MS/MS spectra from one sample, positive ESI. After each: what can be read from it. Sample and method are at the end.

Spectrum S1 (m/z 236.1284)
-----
- (126.055; 9) <C6H8NO2+>
- (141.054; 8) <C7H9O3+>
- (162.092; 17) <C10H12NO+>
- (176.070; 8) <C10H10NO2+>
- (176.093; 10)
- (176.107; 34) <C11H14NO+>
- (190.087; 16) <C11H12NO2+>
- (190.123; 19) <C12H16NO+>
- (192.102; 16) <C11H14NO2+>
- (208.025; 35)
- (218.082; 24)
- (218.118; 40) <C13H16NO2+>
- (218.155; 11)
- (236.129; 999) <C13H18NO3+ precursor>
-----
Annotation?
The ion is C13H18NO3+. Confidence 1.00. RT = 75 s

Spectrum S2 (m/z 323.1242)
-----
- (127.039; 29) <C6H7O3+>
- (205.099; 23)
- (259.111; 27)
- (261.124; 53) <C14H17N2O3+>
- (277.118; 75) <C14H17N2O4+>
- (278.102; 35) <C14H16NO5+>
- (279.134; 28) <C14H19N2O4+>
- (287.102; 83) <C15H15N2O4+>
- (288.089; 28)
- (305.078; 29)
- (305.113; 284) <C15H17N2O5+>
- (305.149; 63)
- (306.095; 27)
- (323.125; 999) <C15H19N2O6+ precursor>
-----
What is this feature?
The ion is C15H19N2O6+. Confidence 1.00. RT = 77 s

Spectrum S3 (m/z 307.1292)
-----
- (122.060; 17) <C7H8NO+>
- (168.102; 14) <C9H14NO2+>
- (176.107; 14) <C11H14NO+>
- (243.139; 15)
- (245.130; 42) <C14H17N2O2+>
- (261.121; 20)
- (263.140; 18) <C14H19N2O3+>
- (263.184; 14)
- (264.135; 15)
- (271.109; 22) <C15H15N2O3+>
- (289.084; 17)
- (289.118; 141) <C15H17N2O4+>
- (289.152; 23)
- (307.130; 999) <C15H19N2O5+ precursor>
-----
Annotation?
The ion is C15H19N2O5+. Confidence 1.00. RT = 79 s

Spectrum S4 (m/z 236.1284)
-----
- (136.076; 13) <C8H10NO+>
- (162.091; 15) <C10H12NO+>
- (164.107; 9) <C10H14NO+>
- (174.128; 18) <C12H16N+>
- (176.108; 28) <C11H14NO+>
- (178.086; 15) <C10H12NO2+>
- (190.087; 17) <C11H12NO2+>
- (190.123; 19) <C12H16NO+>
- (208.025; 27)
- (218.082; 20)
- (218.100; 9)
- (218.118; 54) <C13H16NO2+>
- (218.156; 13)
- (236.129; 999) <C13H18NO3+ precursor>
-----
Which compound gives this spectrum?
The ion is C13H18NO3+. Confidence 0.97. RT = 80 s

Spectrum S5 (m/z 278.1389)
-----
- (99.044; 15) <C5H7O2+>
- (111.044; 8) <C6H7O2+>
- (162.091; 11) <C10H12NO+>
- (172.112; 9) <C12H14N+>
- (174.128; 10) <C12H16N+>
- (216.139; 15) <C14H18NO+>
- (218.119; 17) <C13H16NO2+>
- (232.098; 15) <C13H14NO3+>
- (232.133; 17) <C14H18NO2+>
- (242.117; 10) <C15H16NO2+>
- (250.109; 26) <C13H16NO4+>
- (260.129; 46) <C15H18NO3+>
- (261.125; 17)
- (278.140; 999) <C15H20NO4+ precursor>
-----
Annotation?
The ion is C15H20NO4+. Confidence 1.00. RT = 81 s

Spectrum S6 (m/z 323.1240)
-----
- (188.108; 31) <C12H14NO+>
- (216.104; 36)
- (259.107; 49) <C14H15N2O3+>
- (261.124; 79) <C14H17N2O3+>
- (263.104; 51) <C13H15N2O4+>
- (277.119; 77) <C14H17N2O4+>
- (278.104; 26) <C14H16NO5+>
- (281.113; 28) <C13H17N2O5+>
- (287.103; 84) <C15H15N2O4+>
- (305.076; 49)
- (305.114; 268) <C15H17N2O5+>
- (305.151; 87)
- (306.099; 49)
- (323.125; 999) <C15H19N2O6+ precursor>
-----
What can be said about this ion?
The ion is C15H19N2O6+. Confidence 0.99. RT = 83 s

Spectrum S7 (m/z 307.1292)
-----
- (85.029; 17) <C4H5O2+>
- (145.101; 14) <C11H13+>
- (173.097; 16) <C12H13O+>
- (215.106; 18)
- (245.129; 25) <C14H17N2O2+>
- (261.086; 21)
- (261.125; 20)
- (263.140; 19) <C14H19N2O3+>
- (263.185; 16)
- (271.107; 35) <C15H15N2O3+>
- (289.082; 35)
- (289.119; 130) <C15H17N2O4+>
- (290.103; 18) <C15H16NO5+>
- (307.130; 999) <C15H19N2O5+ precursor>
-----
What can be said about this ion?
The ion is C15H19N2O5+. Confidence 1.00. RT = 86 s

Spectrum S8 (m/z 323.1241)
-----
- (160.077; 33) <C10H10NO+>
- (180.102; 32) <C10H14NO2+>
- (259.109; 62) <C14H15N2O3+>
- (260.093; 45) <C14H14NO4+>
- (261.124; 53) <C14H17N2O3+>
- (277.119; 130) <C14H17N2O4+>
- (279.132; 40)
- (287.103; 65) <C15H15N2O4+>
- (288.089; 38)
- (305.076; 46)
- (305.113; 341) <C15H17N2O5+>
- (305.149; 85)
- (306.100; 52)
- (323.125; 999) <C15H19N2O6+ precursor>
-----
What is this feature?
The ion is C15H19N2O6+. Confidence 1.00. RT = 89 s

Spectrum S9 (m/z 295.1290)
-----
- (204.102; 31) <C12H14NO2+>
- (219.058; 27)
- (231.113; 53) <C13H15N2O2+>
- (233.129; 44) <C13H17N2O2+>
- (249.088; 28) <C12H13N2O4+>
- (249.124; 78) <C13H17N2O3+>
- (251.104; 32) <C12H15N2O4+>
- (259.107; 66) <C14H15N2O3+>
- (277.082; 70)
- (277.119; 236) <C14H17N2O4+>
- (277.153; 32)
- (278.103; 27) <C14H16NO5+>
- (278.248; 34)
- (295.130; 999) <C14H19N2O5+ precursor>
-----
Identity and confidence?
The ion is C14H19N2O5+. Confidence 1.00. RT = 89 s

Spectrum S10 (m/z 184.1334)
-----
- (96.081; 21)
- (98.096; 54) <C6H12N+>
- (110.060; 22)
- (124.076; 34) <C7H10NO+>
- (124.112; 29)
- (138.091; 22)
- (138.128; 63) <C9H16N+>
- (142.050; 19)
- (142.086; 20)
- (152.107; 20)
- (166.061; 22)
- (166.086; 67)
- (166.123; 731) <C10H16NO+>
- (184.133; 999) <C10H18NO2+ precursor>
-----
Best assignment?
C10H18NO2+; most likely C10H17NO2 as [M+H]+. No structure assigned. Confidence 0.88. RT = 91 s

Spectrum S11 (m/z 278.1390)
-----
- (148.076; 9) <C9H10NO+>
- (174.092; 10) <C11H12NO+>
- (188.108; 12) <C12H14NO+>
- (214.086; 9) <C13H12NO2+>
- (214.123; 12) <C14H16NO+>
- (216.138; 14) <C14H18NO+>
- (218.118; 18) <C13H16NO2+>
- (232.098; 12) <C13H14NO3+>
- (232.134; 24) <C14H18NO2+>
- (250.108; 15) <C13H16NO4+>
- (260.091; 10)
- (260.128; 43) <C15H18NO3+>
- (261.124; 12)
- (278.140; 999) <C15H20NO4+ precursor>
-----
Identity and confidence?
The ion is C15H20NO4+. Confidence 1.00. RT = 93 s

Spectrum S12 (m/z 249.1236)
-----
- (144.081; 77) <C10H10N+>
- (158.097; 157) <C11H12N+>
- (160.076; 32) <C10H10NO+>
- (170.097; 19)
- (172.099; 119) <C11H12N2+•>
- (187.123; 499) <C12H15N2+>
- (202.086; 120) <C12H12NO2+>
- (203.119; 27) <C12H15N2O+>
- (205.134; 19)
- (213.103; 93) <C13H13N2O+>
- (230.946; 21)
- (231.113; 227) <C13H15N2O2+>
- (232.097; 24) <C13H14NO3+>
- (249.125; 999) <C13H17N2O3+ precursor>
-----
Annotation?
The ion is C13H17N2O3+. Confidence 1.00. RT = 96 s

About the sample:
Source given for the study: environmental samples
Instrument: Q Exactive
Sample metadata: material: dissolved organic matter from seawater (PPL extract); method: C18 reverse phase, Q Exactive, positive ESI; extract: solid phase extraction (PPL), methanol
Dataset: Lab ETNP 2017 and 2018
